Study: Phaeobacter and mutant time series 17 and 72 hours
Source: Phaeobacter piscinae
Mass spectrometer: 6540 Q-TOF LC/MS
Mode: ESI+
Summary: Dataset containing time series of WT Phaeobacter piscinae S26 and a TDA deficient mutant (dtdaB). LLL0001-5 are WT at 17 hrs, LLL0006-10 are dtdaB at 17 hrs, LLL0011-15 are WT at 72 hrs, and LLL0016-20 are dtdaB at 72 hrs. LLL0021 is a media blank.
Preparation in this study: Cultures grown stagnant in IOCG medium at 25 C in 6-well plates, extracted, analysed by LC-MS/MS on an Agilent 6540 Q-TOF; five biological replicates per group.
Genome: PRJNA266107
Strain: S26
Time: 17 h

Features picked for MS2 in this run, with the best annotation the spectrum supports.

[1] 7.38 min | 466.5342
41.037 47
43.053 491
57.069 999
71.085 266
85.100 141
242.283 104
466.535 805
Ion formula C32H68N+; adduct and structure open. Likely class: Organonitrogen compounds.
Peaks: 41.037 = C3H5+; 43.053 = C3H7+; 57.069 = C4H9+; 71.085 = C5H11+; 85.100 = C6H13+; 242.283 = C16H36N+; 466.535 = C32H68N+ (precursor)

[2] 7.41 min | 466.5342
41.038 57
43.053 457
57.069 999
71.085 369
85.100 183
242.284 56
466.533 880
Ion formula C32H68N+; adduct and structure open. Likely class: Organonitrogen compounds.
Peaks: 41.038 = C3H5+; 43.053 = C3H7+; 57.069 = C4H9+; 71.085 = C5H11+; 85.100 = C6H13+; 242.284 = C16H36N+; 466.533 = C32H68N+ (precursor)

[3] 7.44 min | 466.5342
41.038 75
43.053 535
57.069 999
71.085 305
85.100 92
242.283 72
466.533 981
Ion formula C32H68N+; adduct and structure open. Likely class: Organonitrogen compounds.
Peaks: 41.038 = C3H5+; 43.053 = C3H7+; 57.069 = C4H9+; 71.085 = C5H11+; 85.100 = C6H13+; 242.283 = C16H36N+; 466.533 = C32H68N+ (precursor)

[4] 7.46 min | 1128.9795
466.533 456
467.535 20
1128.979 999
Unassigned.

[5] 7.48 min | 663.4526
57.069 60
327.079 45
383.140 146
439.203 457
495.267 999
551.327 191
Unassigned.

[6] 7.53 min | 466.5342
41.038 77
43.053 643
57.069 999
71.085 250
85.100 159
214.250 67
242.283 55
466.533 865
Ion formula C32H68N+; adduct and structure open. Likely class: Organonitrogen compounds.
Peaks: 41.038 = C3H5+; 43.053 = C3H7+; 57.069 = C4H9+; 71.085 = C5H11+; 242.283 = C16H36N+; 466.533 = C32H68N+ (precursor)

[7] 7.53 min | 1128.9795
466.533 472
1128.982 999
No confident match or formula.

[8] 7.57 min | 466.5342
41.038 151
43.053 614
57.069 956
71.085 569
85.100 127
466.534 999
Ion formula C32H68N+; adduct and structure open.
Peaks: 41.038 = C3H5+; 43.053 = C3H7+; 57.069 = C4H9+; 71.085 = C5H11+; 466.534 = C32H68N+ (precursor)
